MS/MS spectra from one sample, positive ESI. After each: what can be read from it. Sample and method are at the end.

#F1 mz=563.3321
219.1378 11 C14H19O2+
229.1222 11 C15H17O2+
246.1487 70 C15H20NO2+
247.1327 28 C15H19O3+
247.1516 7
264.1592 100 C15H22NO3+
265.1433 28 C15H21O4+
265.1624 10
282.1697 59 C15H24NO4+
283.1731 6
Assignment: Composition C30H47N2O8+; not identified further. (p = 0.91). Eluted at 3.7 min.

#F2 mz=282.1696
156.0653 10
201.1271 11 C14H17O+ (CH7NO3 lost)
219.1378 22 C14H19O2+ (CH5NO2 lost)
229.1221 29 C15H17O2+ (2 H2O + NH3 lost)
246.1486 100 C15H20NO2+ (2 H2O lost)
247.1326 62 C15H19O3+ (H2O + NH3 lost)
247.1513 9
264.1591 65 C15H22NO3+ (H2O lost)
265.1430 28 C15H21O4+ (NH3 lost)
282.1696 16 precursor
Assignment: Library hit: Cycloheximide; C15H23NO4; [M+H]+; CC1CC(C)C(=O)C(C(O)CC2CC(=O)N=C(O)C2)C1. Eluted at 3.7 min.

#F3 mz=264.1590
123.0803 23 C8H11O+
159.1167 18 C12H15+
185.0959 32 C13H13O+ (C2H9NO2 lost)
187.1115 29 C13H15O+ (C2H7NO2 lost)
201.1271 18 C14H17O+ (CH5NO2 lost)
205.1221 28 C13H17O2+ (C2H5NO lost)
229.1221 92 C15H17O2+ (H2O + NH3 lost)
246.1486 82 C15H20NO2+ (H2O lost)
247.1326 100 C15H19O3+ (NH3 lost)
264.1591 25 precursor
Assignment: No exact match. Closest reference: Cycloheximide, CC1CC(C)C(=O)C(C(O)CC2CC(=O)N=C(O)C2)C1 ([M+H]+ 282.1700), shifted by -18.0106 (-H2O). That gives C15H22NO3+. The scaffold is a hypothesis. May be an in-source fragment of F1. Eluted at 3.7 min.

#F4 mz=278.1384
157.1012 42 C12H13+
159.0804 76 C11H11O+
175.0753 33 C11H11O2+
201.0909 64 C13H13O2+ (C2H7NO2 lost)
201.1272 22 C14H17O+ (CH3NO3 lost)
219.1379 44 C14H19O2+ (CHNO2 lost)
237.1485 93
243.1015 100 C15H15O3+ (H2O + NH3 lost)
260.1281 44 C15H18NO3+ (H2O lost)
278.1385 39 precursor
Assignment: Composition C15H20NO4+; not identified further. (p = 1.00). Eluted at 3.7 min.

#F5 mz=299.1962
219.1380 11 C14H19O2+ (CH8N2O2 lost)
229.1223 20
235.1354 15
238.1225 10
246.1488 63 C15H20NO2+ (2 H2O + NH3 lost)
247.1328 46
264.1594 100 C15H22NO3+ (H2O + NH3 lost)
265.1433 39
267.1252 10
282.1699 83 C15H24NO4+ (NH3 lost)
Assignment: C15H27N2O4+; most likely C15H23NO4 as [M+NH4]+. No structure assigned. (p = 0.98). Eluted at 3.7 min.
Structure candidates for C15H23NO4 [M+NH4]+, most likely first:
- Cycloheximide, CC1CC(C)C(=O)C(C(O)CC2CC(=O)NC(=O)C2)C1 9%
- CC1CC(C)C(=O)C(C(O)CC2CCC(=O)NC2=O)C1 8%
- something else 83%

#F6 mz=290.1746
109.0648 7 C7H9O+
109.1012 38 C8H13+
137.0597 36 C8H9O2+
137.0961 14 C9H13O+
154.0863 29 C8H12NO2+
154.1226 100 C9H16NO+
155.1258 5
166.1227 4 C10H16NO+
180.0654 4 C9H10NO3+
290.1750 50 precursor
Assignment: Composition C17H24NO3+; not identified further. (p = 0.99). Eluted at 3.8 min.

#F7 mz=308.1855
109.0648 15 C7H9O+
109.1012 100 C8H13+
137.0596 28 C8H9O2+
137.0960 24 C9H13O+
154.0862 28 C8H12NO2+
154.1226 95 C9H16NO+
166.1226 37 C10H16NO+
172.0967 40 C8H14NO3+
290.1749 58 C17H24NO3+ (H2O lost)
308.1854 58 precursor
Assignment: Composition C17H26NO4+; not identified further. (p = 1.00). Eluted at 3.8 min.

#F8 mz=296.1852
157.1011 18 C12H13+
201.1272 21 C14H17O+ (C2H9NO3 lost)
219.1379 29 C14H19O2+ (C2H7NO2 lost)
229.1222 60 C15H17O2+ (CH9NO2 lost)
233.1535 27 C15H21O2+ (CH5NO2 lost)
246.1487 57 C15H20NO2+ (CH6O2 lost)
247.1327 82 C15H19O3+ (CH7NO lost)
261.1483 72 C16H21O3+ (H2O + NH3 lost)
264.1592 45 C15H22NO3+ (CH4O lost)
279.1588 100 C16H23O4+ (NH3 lost)
Assignment: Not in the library, but it fragments like Cycloheximide (CC1CC(C)C(=O)C(C(O)CC2CC(=O)N=C(O)C2)C1) offset by +14.0157 = +CH2. So [M+H]+ of C16H25NO4. The link is tentative. Eluted at 3.8 min.

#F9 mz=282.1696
157.1011 15 C12H13+
185.0959 14 C13H13O+ (C2H11NO3 lost)
187.1115 14 C13H15O+ (C2H9NO3 lost)
205.1221 22 C13H17O2+ (C2H7NO2 lost)
219.1378 24 C14H19O2+ (CH5NO2 lost)
229.1221 68 C15H17O2+ (2 H2O + NH3 lost)
246.1486 49 C15H20NO2+ (2 H2O lost)
247.1326 100 C15H19O3+ (H2O + NH3 lost)
264.1591 32 C15H22NO3+ (H2O lost)
265.1432 35 C15H21O4+ (NH3 lost)
Assignment: Level 2: Cycloheximide | C15H23NO4 | [M+H]+ | CC1CC(C)C(=O)C(C(O)CC2CC(=O)N=C(O)C2)C1. (Piperidines) May be an in-source fragment of F5. Eluted at 3.8 min.

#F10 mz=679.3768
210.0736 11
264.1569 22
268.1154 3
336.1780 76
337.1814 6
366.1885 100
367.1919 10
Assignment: No annotation. Eluted at 3.8 min.

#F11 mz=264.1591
123.0803 22 C8H11O+
159.1167 18 C12H15+
185.0959 32 C13H13O+ (C2H9NO2 lost)
187.1116 28 C13H15O+ (C2H7NO2 lost)
201.1272 17 C14H17O+ (CH5NO2 lost)
205.1221 29 C13H17O2+ (C2H5NO lost)
229.1221 93 C15H17O2+ (H2O + NH3 lost)
246.1487 80 C15H20NO2+ (H2O lost)
247.1327 100 C15H19O3+ (NH3 lost)
264.1591 25 precursor
Assignment: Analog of Cycloheximide (CC1CC(C)C(=O)C(C(O)CC2CC(=O)N=C(O)C2)C1); mass difference -18.0106, -H2O. That gives C15H22NO3+. Treat the relationship as a lead only. Co-elutes with F8, which gives this ion as a fragment: possibly formed in the source. Eluted at 3.8 min.

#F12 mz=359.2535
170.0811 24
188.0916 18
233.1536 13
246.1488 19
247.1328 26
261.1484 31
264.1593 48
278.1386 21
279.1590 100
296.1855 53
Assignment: Unassigned. Eluted at 3.8 min.

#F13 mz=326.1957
109.1011 56 C8H13+
114.0549 100 C5H8NO2+
152.0705 26 C8H10NO2+
154.1225 65 C9H16NO+
166.1225 22 C10H16NO+
180.0653 25 C9H10NO3+
224.1643 38 C13H22NO2+
290.1748 51 C17H24NO3+ (2 H2O lost)
308.1854 28 C17H26NO4+ (H2O lost)
326.1959 65 precursor
Assignment: Composition C17H28NO5+; not identified further. (p = 1.00). Eluted at 3.8 min.

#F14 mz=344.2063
109.1011 46 C8H13+
114.0548 100 C5H8NO2+
152.0705 28 C8H10NO2+
154.1224 62 C9H16NO+
166.1225 21 C10H16NO+
180.0652 24 C9H10NO3+
224.1642 38 C13H22NO2+
290.1747 51 C17H24NO3+ (3 H2O lost)
308.1852 30 C17H26NO4+ (2 H2O lost)
326.1958 79 C17H28NO5+ (H2O lost)
Assignment: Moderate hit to 3-hydroxy-6-[[(E)-3-hydroxy-2,4-dimethylhept-4-enoyl]amino]-2,4-dimethyl-5-oxohexanoic acid, CCC=C(C)C(O)C(C)C(O)=NCC(=O)C(C)C(O)C(C)C(=O)O; C17H29NO6 as [M+H]+. The formula is firmer than the structure. Eluted at 3.8 min.

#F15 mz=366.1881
166.0838 10 C7H13NNaO2+
246.1464 2 C13H21NNaO2+
250.1049 2 C11H17NNaO4+
264.1569 63 C13H23NNaO3+
265.1604 5
268.1153 10 C11H19NNaO5+ (C6H10O lost)
292.1517 4 C14H23NNaO4+ (C3H6O2 lost)
304.1881 4
348.1780 12 C17H27NNaO5+ (H2O lost)
366.1886 100 precursor
Assignment: Neutral formula C17H29NO6 ([M+Na]+); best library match 3-hydroxy-6-[[(E)-3-hydroxy-2,4-dimethylhept-4-enoyl]amino]-2,4-dimethyl-5-oxohexanoic acid, SMILES CCC=C(C)C(O)C(C)C(O)=NCC(=O)C(C)C(O)C(C)C(=O)O. Belongs to Organic acids and derivatives / Hydroxy acids and derivatives. Co-elutes with F10, which gives this ion as a fragment: possibly formed in the source. Eluted at 3.9 min.

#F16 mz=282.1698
157.1011 15 C12H13+
185.0959 15 C13H13O+ (C2H11NO3 lost)
187.1116 14 C13H15O+ (C2H9NO3 lost)
205.1221 21 C13H17O2+ (C2H7NO2 lost)
219.1378 23 C14H19O2+ (CH5NO2 lost)
229.1222 67 C15H17O2+ (2 H2O + NH3 lost)
246.1487 49 C15H20NO2+ (2 H2O lost)
247.1326 100 C15H19O3+ (H2O + NH3 lost)
264.1592 31 C15H22NO3+ (H2O lost)
265.1432 36 C15H21O4+ (NH3 lost)
Assignment: [M+H]+ of Cycloheximide (C15H23NO4); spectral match. CC1CC(C)C(=O)C(C(O)CC2CC(=O)N=C(O)C2)C1. (Piperidines). Eluted at 3.9 min.

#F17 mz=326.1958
109.1012 62 C8H13+
114.0549 100 C5H8NO2+
152.0706 31 C8H10NO2+
154.1226 71 C9H16NO+
166.1226 23 C10H16NO+
224.1644 40 C13H22NO2+
247.1328 24 C15H19O3+ (C2H9NO2 lost)
290.1749 54 C17H24NO3+ (2 H2O lost)
308.1855 29 C17H26NO4+ (H2O lost)
326.1960 65 precursor
Assignment: Composition C17H28NO5+; not identified further. (p = 1.00). Eluted at 3.9 min.

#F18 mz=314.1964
170.0812 16 C8H12NO3+
171.0652 14 C8H11O4+
219.1380 14 C14H19O2+ (C2H9NO3 lost)
229.1223 29 C15H17O2+ (CH11NO3 lost)
233.1536 14 C15H21O2+ (CH7NO3 lost)
246.1488 28 C15H20NO2+ (CH8O3 lost)
247.1329 52 C15H19O3+ (CH9NO2 lost)
261.1485 44 C16H21O3+ (2 H2O + NH3 lost)
264.1594 34 C15H22NO3+ (CH6O2 lost)
279.1591 100 C16H23O4+ (H2O + NH3 lost)
Assignment: Composition C16H28NO5+; not identified further. (p = 0.99). Eluted at 3.9 min.

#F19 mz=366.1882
166.0839 11 C7H13NNaO2+
260.1411 3
261.1443 3
264.1570 76 C13H23NNaO3+
265.1606 5
268.1156 10 C11H19NNaO5+ (C6H10O lost)
292.1520 3 C14H23NNaO4+ (C3H6O2 lost)
304.1884 4
348.1781 12 C17H27NNaO5+ (H2O lost)
366.1888 100 precursor
Assignment: Putatively 3-hydroxy-6-[[(E)-3-hydroxy-2,4-dimethylhept-4-enoyl]amino]-2,4-dimethyl-5-oxohexanoic acid (C17H29NO6, [M+Na]+): C(=O)(O)C(C)C(O)C(C)C(=O)CN=C(O)C(C)C(O)C(C)=CCC. (Hydroxy acids and derivatives). Eluted at 3.9 min.

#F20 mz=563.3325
205.0971 23 C11H13N2O2+
205.1223 7 C13H17O2+
219.1380 15 C14H19O2+
229.1223 40 C15H17O2+
246.1488 47 C15H20NO2+
247.1328 84 C15H19O3+
248.1362 8
264.1594 100 C15H22NO3+
265.1433 71 C15H21O4+
282.1699 61 C15H24NO4+
Assignment: Composition C30H47N2O8+; not identified further. (p = 0.91). Eluted at 4.0 min.

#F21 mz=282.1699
157.1011 14 C12H13+
185.0959 15 C13H13O+ (C2H11NO3 lost)
187.1116 15 C13H15O+ (C2H9NO3 lost)
205.1221 22 C13H17O2+ (C2H7NO2 lost)
219.1378 22 C14H19O2+ (CH5NO2 lost)
229.1222 67 C15H17O2+ (2 H2O + NH3 lost)
246.1487 49 C15H20NO2+ (2 H2O lost)
247.1327 100 C15H19O3+ (H2O + NH3 lost)
264.1592 30 C15H22NO3+ (H2O lost)
265.1432 34 C15H21O4+ (NH3 lost)
Assignment: [M+H]+ of Cycloheximide (C15H23NO4); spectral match. CC1CC(C)C(=O)C(C(O)CC2CC(=O)N=C(O)C2)C1. Belongs to Piperidines. Eluted at 4.0 min.

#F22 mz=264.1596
123.0804 28 C8H11O+
157.1012 18 C12H13+
185.0961 36 C13H13O+ (C2H9NO2 lost)
187.1117 31 C13H15O+ (C2H7NO2 lost)
201.1273 17 C14H17O+ (CH5NO2 lost)
205.1223 27 C13H17O2+ (C2H5NO lost)
229.1223 98 C15H17O2+ (H2O + NH3 lost)
246.1488 65 C15H20NO2+ (H2O lost)
247.1328 100 C15H19O3+ (NH3 lost)
264.1592 20 precursor
Assignment: Composition C15H22NO3+; not identified further. (p = 1.00). Eluted at 4.0 min.

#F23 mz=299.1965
111.0804 22 C7H11O+
219.1380 14 C14H19O2+ (CH8N2O2 lost)
229.1223 17
246.1488 64 C15H20NO2+ (2 H2O + NH3 lost)
247.1329 41
263.1277 16
264.1312 11
264.1593 100 C15H22NO3+ (H2O + NH3 lost)
265.1434 41
282.1699 92 C15H24NO4+ (NH3 lost)
Assignment: C15H27N2O4+; most likely C15H23NO4 as [M+NH4]+. No structure assigned. (p = 0.98). Eluted at 4.0 min.
Structure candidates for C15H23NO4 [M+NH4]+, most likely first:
- Cycloheximide, CC1CC(C)C(=O)C(C(O)CC2CC(=O)NC(=O)C2)C1 9%
- CC1CC(C)C(=O)C(C(O)CC2CCC(=O)NC2=O)C1 8%
- something else 83%

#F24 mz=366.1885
166.0839 11 C7H13NNaO2+
238.0679 2 C9H13NNaO5+
250.1053 2 C11H17NNaO4+
264.1570 78 C13H23NNaO3+
265.1600 7
268.1155 11 C11H19NNaO5+ (C6H10O lost)
292.1520 3 C14H23NNaO4+ (C3H6O2 lost)
304.1878 3
348.1779 13 C17H27NNaO5+ (H2O lost)
366.1886 100 precursor
Assignment: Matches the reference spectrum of 3-hydroxy-6-[[(E)-3-hydroxy-2,4-dimethylhept-4-enoyl]amino]-2,4-dimethyl-5-oxohexanoic acid. Formula C17H29NO6, ion [M+Na]+, structure C(=O)(CN=C(O)C(C)C(O)C(C)=CCC)C(C)C(O)C(C)C(=O)O. Belongs to Hydroxy acids and derivatives. Eluted at 4.0 min.

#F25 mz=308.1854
109.1011 100 C8H13+
111.1167 19 C8H15+
137.0960 26 C9H13O+
152.0705 24 C8H10NO2+
154.0862 39 C8H12NO2+
166.1226 25 C10H16NO+
172.0967 17 C8H14NO3+
180.0654 25 C9H10NO3+
290.1749 40 C17H24NO3+ (H2O lost)
308.1855 68 precursor
Assignment: Composition C17H26NO4+; not identified further. (p = 1.00). Eluted at 4.1 min.

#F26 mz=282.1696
157.1012 14 C12H13+
185.0960 14 C13H13O+ (C2H11NO3 lost)
187.1117 15 C13H15O+ (C2H9NO3 lost)
205.1222 22 C13H17O2+ (C2H7NO2 lost)
219.1379 22 C14H19O2+ (CH5NO2 lost)
229.1223 64 C15H17O2+ (2 H2O + NH3 lost)
246.1488 52 C15H20NO2+ (2 H2O lost)
247.1328 100 C15H19O3+ (H2O + NH3 lost)
264.1593 32 C15H22NO3+ (H2O lost)
265.1433 38 C15H21O4+ (NH3 lost)
Assignment: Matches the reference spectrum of Cycloheximide. Formula C15H23NO4, ion [M+H]+, structure CC1CC(C)C(=O)C(C(O)CC2CC(=O)N=C(O)C2)C1. Eluted at 4.1 min.

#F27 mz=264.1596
123.0805 21 C8H11O+
185.0961 31 C13H13O+ (C2H9NO2 lost)
187.1118 25 C13H15O+ (C2H7NO2 lost)
200.1069 20
201.1274 18 C14H17O+ (CH5NO2 lost)
205.1224 25 C13H17O2+ (C2H5NO lost)
229.1224 77 C15H17O2+ (H2O + NH3 lost)
246.1489 59 C15H20NO2+ (H2O lost)
247.1329 100 C15H19O3+ (NH3 lost)
264.1592 17 precursor
Assignment: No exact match. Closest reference: Cycloheximide, CC1CC(C)C(=O)C(C(O)CC2CC(=O)N=C(O)C2)C1 ([M+H]+ 282.1700), shifted by -18.0106 (-H2O). That gives C15H22NO3+. The scaffold is a hypothesis. Possibly an in-source product of F24. Eluted at 4.1 min.

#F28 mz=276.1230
174.0914 2
216.1021 100 C13H14NO2+ (C2H4O2 lost)
217.1054 6
234.1126 14 C13H16NO3+ (C2H2O lost)
276.1231 80 precursor
Assignment: Composition C15H18NO4+; not identified further. (p = 0.99). Eluted at 4.1 min.

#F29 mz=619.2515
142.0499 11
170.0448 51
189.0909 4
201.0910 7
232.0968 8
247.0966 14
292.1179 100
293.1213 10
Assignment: Unassigned. Eluted at 4.1 min.

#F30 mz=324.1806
109.1012 30 C8H13+
125.0597 8 C7H9O2+
137.0961 26 C9H13O+
142.0863 11 C7H12NO2+
154.1226 100 C9H16NO+
155.1259 5
170.0811 14 C8H12NO3+
171.0652 25 C8H11O4+
188.0917 12 C8H14NO4+
324.1804 9 precursor
Assignment: Composition C17H26NO5+; not identified further. (p = 0.99). Eluted at 4.1 min.

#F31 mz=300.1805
189.0910 6 C12H13O2+
201.1273 3
205.1223 2
219.1380 12 C14H19O2+ (CH7NO3 lost)
229.1224 8 C15H17O2+ (H9NO3 lost)
247.1329 46 C15H19O3+ (2 H2O + NH3 lost)
248.1362 3
265.1434 100 C15H21O4+ (H2O + NH3 lost)
266.1467 7
283.1540 11 C15H23O5+ (NH3 lost)
Assignment: C15H26NO5+; most likely C15H22O5 as [M+NH4]+. No structure assigned. (p = 0.99). Eluted at 4.2 min.

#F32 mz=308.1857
109.1012 100 C8H13+
111.1168 18 C8H15+
137.0961 25 C9H13O+
152.0706 23 C8H10NO2+
154.0863 38 C8H12NO2+
166.1228 25 C10H16NO+
180.0654 20 C9H10NO3+
267.1204 29
290.1750 41 C17H24NO3+ (H2O lost)
308.1857 62 precursor
Assignment: Composition C17H26NO4+; not identified further. (p = 1.00). Eluted at 4.2 min.
Structure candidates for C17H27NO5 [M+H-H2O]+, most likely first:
- Alpiniamide C, CCC=C(C)C(O)C(C)C(=O)NCC(=O)C(C)=CC(C)C(=O)O 11%
- something else 89%

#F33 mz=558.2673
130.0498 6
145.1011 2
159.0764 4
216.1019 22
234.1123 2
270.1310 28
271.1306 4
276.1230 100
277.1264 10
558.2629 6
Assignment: No annotation. Eluted at 4.2 min.

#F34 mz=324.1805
109.1012 5 C8H13+
154.1226 12 C9H16NO+
171.0651 5 C8H11O4+
189.0909 15 C12H13O2+
219.1379 14 C14H19O2+
229.1223 12 C15H17O2+ (C2H9NO3 lost)
247.1328 77 C15H19O3+ (C2H7NO2 lost)
248.1361 7
265.1433 100 C15H21O4+ (C2H5NO lost)
266.1466 9
Assignment: Composition C17H26NO5+; not identified further. (p = 0.91). Eluted at 4.2 min.

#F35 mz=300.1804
189.0908 7 C12H13O2+
201.1271 2
219.1378 7 C14H19O2+ (CH7NO3 lost)
229.1221 6 C15H17O2+ (H9NO3 lost)
247.1327 39 C15H19O3+ (2 H2O + NH3 lost)
248.1360 3
265.1432 100 C15H21O4+ (H2O + NH3 lost)
266.1464 8
283.1537 14 C15H23O5+ (NH3 lost)
Assignment: C15H26NO5+; most likely C15H22O5 as [M+NH4]+. No structure assigned. (p = 0.99). Eluted at 4.2 min.

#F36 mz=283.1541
157.1012 9 C12H13+
187.1117 8 C13H15O+ (C2H8O4 lost)
189.0910 17 C12H13O2+ (C3H10O3 lost)
201.1273 11 C14H17O+ (CH6O4 lost)
205.1223 13 C13H17O2+ (C2H6O3 lost)
219.1380 28 C14H19O2+ (CH2O2 + H2O lost)
229.1223 33 C15H17O2+ (3 H2O lost)
247.1329 100 C15H19O3+ (2 H2O lost)
248.1362 10
265.1434 50 C15H21O4+ (H2O lost)
Assignment: C15H23O5+; most likely C15H22O5 as [M+H]+. No structure assigned. (p = 1.00). Eluted at 4.3 min.
Structure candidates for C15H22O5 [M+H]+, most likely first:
- artemisinin, CC1CCC2C(C)C(=O)OC3OC4(C)CCC1C32OO4 44%
- CC1CC(=CCC(CC(=O)O)CC(=O)O)C(=O)C(C)C1 13%
- something else 43%

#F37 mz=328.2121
145.1012 18 C11H13+
184.0968 23 C9H14NO3+
185.0809 24 C9H13O4+
219.1380 13 C14H19O2+
229.1224 29 C15H17O2+ (C2H13NO3 lost)
246.1489 32 C15H20NO2+ (C2H10O3 lost)
247.1329 61 C15H19O3+ (C2H11NO2 lost)
264.1594 36 C15H22NO3+ (C2H8O2 lost)
275.1641 48 C17H23O3+ (2 H2O + NH3 lost)
293.1747 100 C17H25O4+ (H2O + NH3 lost)
Assignment: Composition C17H30NO5+; not identified further. (p = 0.99). Eluted at 4.3 min.

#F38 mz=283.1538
123.0804 10 C8H11O+
189.0909 17 C12H13O2+ (C3H10O3 lost)
201.1273 11 C14H17O+ (CH6O4 lost)
205.1223 13 C13H17O2+ (C2H6O3 lost)
219.1380 26 C14H19O2+ (CH2O2 + H2O lost)
229.1223 32 C15H17O2+ (3 H2O lost)
246.1488 15
247.1329 100 C15H19O3+ (2 H2O lost)
248.1361 13
265.1434 46 C15H21O4+ (H2O lost)
Assignment: Composition C15H23O5+; not identified further. (p = 1.00). Eluted at 4.4 min.

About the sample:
Organism: Streptomyces sp.
Instrument: Q Exactive
Material: culture extract
Extract: methanol
Method: C18 reversed phase, positive mode DDA, Q Exactive
Medium: ISP-2 agar
Time: 14 days
Title: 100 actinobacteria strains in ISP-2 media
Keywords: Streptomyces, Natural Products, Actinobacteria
